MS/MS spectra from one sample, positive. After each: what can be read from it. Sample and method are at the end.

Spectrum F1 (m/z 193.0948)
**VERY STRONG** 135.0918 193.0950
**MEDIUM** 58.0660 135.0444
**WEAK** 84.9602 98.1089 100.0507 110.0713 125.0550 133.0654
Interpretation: The ion is C8H14N2NaO2+. This ion alone may not settle the call. Confidence 0.98. Observed at 36 s.
Fragment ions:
  58.0660 = C3H8N+
  135.0918 = C8H11N2+
  193.0950 = C8H14N2NaO2+ precursor

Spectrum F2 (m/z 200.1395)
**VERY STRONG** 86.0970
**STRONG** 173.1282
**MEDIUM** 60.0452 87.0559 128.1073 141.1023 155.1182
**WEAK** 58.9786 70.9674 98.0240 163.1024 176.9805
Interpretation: The ion is C9H18N3O2+. Likely class: Carboxylic acids and derivatives. Confidence 0.95. Observed at 157 s.
Fragment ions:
  60.0452 = C2H6NO+
  86.0970 = C5H12N+
  87.0559 = C3H7N2O+
  98.0240 = C4H4NO2+
  128.1073 = C7H14NO+
  141.1023 = C7H13N2O+
  155.1182 = C8H15N2O+
  173.1282 = C8H17N2O2+

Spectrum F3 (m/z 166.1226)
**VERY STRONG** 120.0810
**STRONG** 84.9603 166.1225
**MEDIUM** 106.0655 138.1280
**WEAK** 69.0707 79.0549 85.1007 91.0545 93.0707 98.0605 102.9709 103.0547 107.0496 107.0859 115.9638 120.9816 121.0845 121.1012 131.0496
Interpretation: The ion is C10H16NO+. Confidence 1.00. Observed at 179 s.
Fragment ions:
  93.0707 = C7H9+
  98.0605 = C5H8NO+
  103.0547 = C8H7+
  106.0655 = C7H8N+
  107.0496 = C7H7O+
  107.0859 = C8H11+
  120.0810 = C8H10N+
  121.1012 = C9H13+
  138.1280 = C9H16N+
  166.1225 = C10H16NO+ precursor

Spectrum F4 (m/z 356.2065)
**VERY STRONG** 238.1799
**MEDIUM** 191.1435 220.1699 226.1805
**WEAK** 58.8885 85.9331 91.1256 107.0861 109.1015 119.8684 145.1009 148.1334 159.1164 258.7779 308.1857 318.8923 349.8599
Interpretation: The ion is C18H30NO6+. Confidence 0.99. Observed at 218 s.
Fragment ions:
  107.0861 = C8H11+
  109.1015 = C8H13+
  145.1009 = C11H13+
  148.1334 = C7H18NO2+
  159.1164 = C12H15+
  191.1435 = C13H19O+
  220.1699 = C14H22NO+
  226.1805 = C13H24NO2+
  238.1799 = C14H24NO2+
  308.1857 = C17H26NO4+

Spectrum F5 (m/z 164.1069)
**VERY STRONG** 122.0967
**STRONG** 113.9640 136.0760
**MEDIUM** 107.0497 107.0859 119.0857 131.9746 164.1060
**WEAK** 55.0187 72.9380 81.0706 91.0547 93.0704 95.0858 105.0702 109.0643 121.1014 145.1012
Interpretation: The ion is C10H14NO+. Confidence 1.00. Observed at 246 s.
Fragment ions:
  55.0187 = C3H3O+
  81.0706 = C6H9+
  91.0547 = C7H7+
  93.0704 = C7H9+
  95.0858 = C7H11+
  105.0702 = C8H9+
  107.0497 = C7H7O+
  107.0859 = C8H11+
  109.0643 = C7H9O+
  119.0857 = C9H11+
  121.1014 = C9H13+
  122.0967 = C8H12N+
  136.0760 = C8H10NO+
  164.1060 = C10H14NO+ precursor

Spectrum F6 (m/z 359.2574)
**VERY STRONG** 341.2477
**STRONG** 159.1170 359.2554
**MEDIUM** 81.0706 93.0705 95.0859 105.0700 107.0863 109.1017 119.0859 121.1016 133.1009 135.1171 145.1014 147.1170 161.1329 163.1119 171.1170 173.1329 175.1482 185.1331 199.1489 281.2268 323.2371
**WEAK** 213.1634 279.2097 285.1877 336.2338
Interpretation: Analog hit: 9-acetyl-17-hydroxy-10,14-dimethyl-20-oxahexacyclo[11.9.0.0<2,10>.0<4,9>.0<14, 19>.0<19,21>]docosane | CC(=O)C12CCCCC1CC1C3CC4OC45CC(O)CCC5(C)C3CCC12C | [M+H]+ | delta -28.0313 | -C2H4. Likely C23H34O3, observed as [M+H]+. The link is tentative. Observed at 247 s.
Fragment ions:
  81.0706 = C6H9+
  93.0705 = C7H9+
  95.0859 = C7H11+
  105.0700 = C8H9+
  107.0863 = C8H11+
  109.1017 = C8H13+
  119.0859 = C9H11+
  121.1016 = C9H13+
  133.1009 = C10H13+
  135.1171 = C10H15+
  145.1014 = C11H13+
  147.1170 = C11H15+
  159.1170 = C12H15+
  161.1329 = C12H17+
  163.1119 = C11H15O+
  171.1170 = C13H15+
  173.1329 = C13H17+
  175.1482 = C13H19+
  185.1331 = C14H17+
  199.1489 = C15H19+
  213.1634 = C16H21+
  281.2268 = C21H29+
  323.2371 = C23H31O+
  341.2477 = C23H33O2+
  359.2554 = C23H35O3+ precursor

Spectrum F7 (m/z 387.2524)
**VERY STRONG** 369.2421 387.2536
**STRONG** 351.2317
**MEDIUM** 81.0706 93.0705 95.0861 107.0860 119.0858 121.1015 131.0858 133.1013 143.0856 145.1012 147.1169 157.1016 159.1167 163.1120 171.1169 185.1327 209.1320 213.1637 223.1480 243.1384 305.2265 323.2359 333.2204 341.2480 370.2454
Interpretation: Level 3: related to the [M+H-2H2O]+ ion of 3-alpha-7-beta-12-keto, CC(CCC(=O)O)C1CCC2C3C(O)CC4CC(O)CCC4(C)C3CC(=O)C12C, with +O (+15.9949 Da). That gives C24H35O4+. The formula is firmer than the structure. Observed at 248 s.
Fragment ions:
  95.0861 = C7H11+
  107.0860 = C8H11+
  119.0858 = C9H11+
  121.1015 = C9H13+
  131.0858 = C10H11+
  133.1013 = C10H13+
  143.0856 = C11H11+
  145.1012 = C11H13+
  147.1169 = C11H15+
  157.1016 = C12H13+
  159.1167 = C12H15+
  163.1120 = C11H15O+
  171.1169 = C13H15+
  185.1327 = C14H17+
  213.1637 = C16H21+
  223.1480 = C17H19+
  243.1384 = C16H19O2+
  341.2480 = C23H33O2+
  351.2317 = C24H31O2+
  369.2421 = C24H33O3+
  387.2536 = C24H35O4+ precursor

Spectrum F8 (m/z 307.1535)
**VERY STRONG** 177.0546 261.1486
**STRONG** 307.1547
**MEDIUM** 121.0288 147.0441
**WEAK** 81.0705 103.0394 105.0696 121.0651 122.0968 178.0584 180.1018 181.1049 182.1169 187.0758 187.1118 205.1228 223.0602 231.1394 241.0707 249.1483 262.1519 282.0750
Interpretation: The ion is C17H23O5+. Confidence 0.99. Observed at 262 s.
Fragment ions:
  103.0394 = C4H7O3+
  121.0288 = C7H5O2+
  147.0441 = C9H7O2+
  177.0546 = C10H9O3+
  205.1228 = C13H17O2+
  223.0602 = C11H11O5+
  261.1486 = C16H21O3+
  307.1547 = C17H23O5+ precursor

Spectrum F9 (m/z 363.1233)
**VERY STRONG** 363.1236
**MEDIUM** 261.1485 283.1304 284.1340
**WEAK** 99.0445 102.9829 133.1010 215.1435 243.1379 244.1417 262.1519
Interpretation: Likely formula C17H24O5S ([M+Na]+, ion C17H24NaO5S+). This ion alone may not settle the call. Confidence 0.90. Observed at 264 s.
Fragment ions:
  99.0445 = C5H7O2+
  102.9829 = CH4NaO2S+
  133.1010 = C10H13+
  215.1435 = C15H19O+
  243.1379 = C16H19O2+
  261.1485 = C16H21O3+
  283.1304 = C16H20NaO3+
  363.1236 = C17H24NaO5S+ precursor

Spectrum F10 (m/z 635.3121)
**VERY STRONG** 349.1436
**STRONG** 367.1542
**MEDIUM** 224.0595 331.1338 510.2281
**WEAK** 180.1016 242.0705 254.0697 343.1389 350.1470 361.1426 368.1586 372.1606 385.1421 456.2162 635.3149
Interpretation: No annotation. Observed at 309 s.

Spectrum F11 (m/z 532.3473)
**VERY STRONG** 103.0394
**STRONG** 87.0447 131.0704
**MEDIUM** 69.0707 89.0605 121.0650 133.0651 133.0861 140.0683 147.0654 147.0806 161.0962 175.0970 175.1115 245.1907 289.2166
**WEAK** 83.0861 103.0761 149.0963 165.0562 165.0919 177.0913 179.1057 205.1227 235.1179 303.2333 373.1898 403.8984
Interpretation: Likely formula C27H46O9 ([M+NH4]+, ion C27H50NO9+). Confidence 0.96. Observed at 311 s.
Fragment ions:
  69.0707 = C5H9+
  83.0861 = C6H11+
  87.0447 = C4H7O2+
  89.0605 = C4H9O2+
  103.0394 = C4H7O3+
  103.0761 = C5H11O2+
  121.0650 = C8H9O+
  131.0704 = C6H11O3+
  133.0651 = C9H9O+
  133.0861 = C6H13O3+
  147.0654 = C6H11O4+
  147.0806 = C10H11O+
  149.0963 = C10H13O+
  161.0962 = C11H13O+
  165.0919 = C10H13O2+
  175.0970 = C8H15O4+
  175.1115 = C12H15O+
  177.0913 = C11H13O2+
  205.1227 = C13H17O2+
  235.1179 = C10H19O6+
  245.1907 = C17H25O+
  289.2166 = C19H29O2+

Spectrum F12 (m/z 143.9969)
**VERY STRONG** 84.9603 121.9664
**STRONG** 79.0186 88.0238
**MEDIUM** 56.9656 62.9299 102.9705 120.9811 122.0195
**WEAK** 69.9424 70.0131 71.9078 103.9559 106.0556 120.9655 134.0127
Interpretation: Unassigned. Observed at 398 s.

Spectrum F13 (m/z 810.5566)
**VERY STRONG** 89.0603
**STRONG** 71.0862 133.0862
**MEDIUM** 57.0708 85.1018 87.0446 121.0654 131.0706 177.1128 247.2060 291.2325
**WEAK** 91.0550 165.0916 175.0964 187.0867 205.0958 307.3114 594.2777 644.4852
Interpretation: Likely formula C41H76O14 ([M+NH4]+, ion C41H80NO14+). Likely class: Phenol ethers. Confidence 0.93. Observed at 406 s.
Fragment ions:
  57.0708 = C4H9+
  71.0862 = C5H11+
  85.1018 = C6H13+
  87.0446 = C4H7O2+
  89.0603 = C4H9O2+
  121.0654 = C8H9O+
  131.0706 = C6H11O3+
  133.0862 = C6H13O3+
  165.0916 = C10H13O2+
  175.0964 = C8H15O4+
  177.1128 = C8H17O4+
  247.2060 = C17H27O+
  291.2325 = C19H31O2+
Structure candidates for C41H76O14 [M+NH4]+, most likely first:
  CCCCCCCCCc1ccc(OCCOCCOCCOCCOCCOCCOCCOCCOCCOCCOCCOCCOCCO)cc1 0.46
  CCCCCCC(C)(C)c1ccc(OCCOCCOCCOCCOCCOCCOCCOCCOCCOCCOCCOCCOCCO)cc1 0.07
  CCC(C)CCC(CC)c1ccc(OCCOCCOCCOCCOCCOCCOCCOCCOCCOCCOCCOCCOCCO)cc1 0.05
  CCCCCC(C)(CC)c1ccc(OCCOCCOCCOCCOCCOCCOCCOCCOCCOCCOCCOCCOCCO)cc1 0.04
  something else 0.38

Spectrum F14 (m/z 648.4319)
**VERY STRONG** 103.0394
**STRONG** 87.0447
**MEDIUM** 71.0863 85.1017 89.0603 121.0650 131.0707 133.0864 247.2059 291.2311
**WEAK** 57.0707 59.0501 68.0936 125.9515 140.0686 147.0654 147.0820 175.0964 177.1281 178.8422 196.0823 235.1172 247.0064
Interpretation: Likely formula C33H58O11 ([M+NH4]+, ion C33H62NO11+). Likely class: Phenol ethers. Confidence 0.97. Observed at 407 s.
Fragment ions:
  57.0707 = C4H9+
  59.0501 = C3H7O+
  71.0863 = C5H11+
  85.1017 = C6H13+
  87.0447 = C4H7O2+
  89.0603 = C4H9O2+
  103.0394 = C4H7O3+
  121.0650 = C8H9O+
  131.0707 = C6H11O3+
  133.0864 = C6H13O3+
  147.0654 = C6H11O4+
  175.0964 = C8H15O4+
  235.1172 = C10H19O6+
  247.2059 = C17H27O+
Structure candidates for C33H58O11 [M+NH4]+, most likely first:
  CCCCCCCCCc1ccc(OCCOCCOCCOCCOCCOCCOCCOCCOCC(=O)O)cc1 (in silico) 0.11
  CCC(C)CCC(CC)c1ccc(OCCOCCOCCOCCOCCOCCOCCOCCOCC(=O)O)cc1 0.05
  something else 0.84

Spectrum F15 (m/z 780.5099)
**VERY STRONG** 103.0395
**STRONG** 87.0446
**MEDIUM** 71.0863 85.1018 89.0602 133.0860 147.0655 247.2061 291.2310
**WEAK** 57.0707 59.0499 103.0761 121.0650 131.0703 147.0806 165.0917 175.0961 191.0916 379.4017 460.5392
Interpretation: Likely formula C39H70O14 ([M+NH4]+, ion C39H74NO14+). Likely class: Phenol ethers. Confidence 0.99. Observed at 408 s.
Fragment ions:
  57.0707 = C4H9+
  71.0863 = C5H11+
  85.1018 = C6H13+
  87.0446 = C4H7O2+
  89.0602 = C4H9O2+
  103.0395 = C4H7O3+
  121.0650 = C8H9O+
  131.0703 = C6H11O3+
  133.0860 = C6H13O3+
  147.0655 = C6H11O4+
  147.0806 = C10H11O+
  165.0917 = C10H13O2+
  175.0961 = C8H15O4+
  191.0916 = C8H15O5+
  247.2061 = C17H27O+
Structure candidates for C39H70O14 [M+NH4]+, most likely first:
  CCCCCCCCCc1ccc(OCCOCCOCCOCCOCCOCCOCCOCCOCCOCCOCCOCC(=O)O)cc1 0.43
  CCC(C)CCC(CC)c1ccc(OCCOCCOCCOCCOCCOCCOCCOCCOCCOCCOCCOCC(=O)O)cc1 0.06
  something else 0.51

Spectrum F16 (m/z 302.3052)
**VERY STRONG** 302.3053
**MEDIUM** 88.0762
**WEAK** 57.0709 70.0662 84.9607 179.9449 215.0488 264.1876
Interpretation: The ion is C18H40NO2+. Confidence 1.00. Observed at 715 s.
Fragment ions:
  57.0709 = C4H9+
  70.0662 = C4H8N+
  88.0762 = C4H10NO+
  302.3053 = C18H40NO2+ precursor

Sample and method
Organism: Rattus norvegicus
Instrument: Q Exactive
Sleep: ad libitum
Strain: Sprague Dawley
Time: time point 3
Extract: methanol-water methanol-water (1:1)
Treatment: prebiotic diet (GOS and polydextrose)
Material: feces
Latitude and longitude as deposited: 42.06 N, 87.67 W
Method: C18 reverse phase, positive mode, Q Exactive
Title: ONR Primary - Stool and Plasma
Accession: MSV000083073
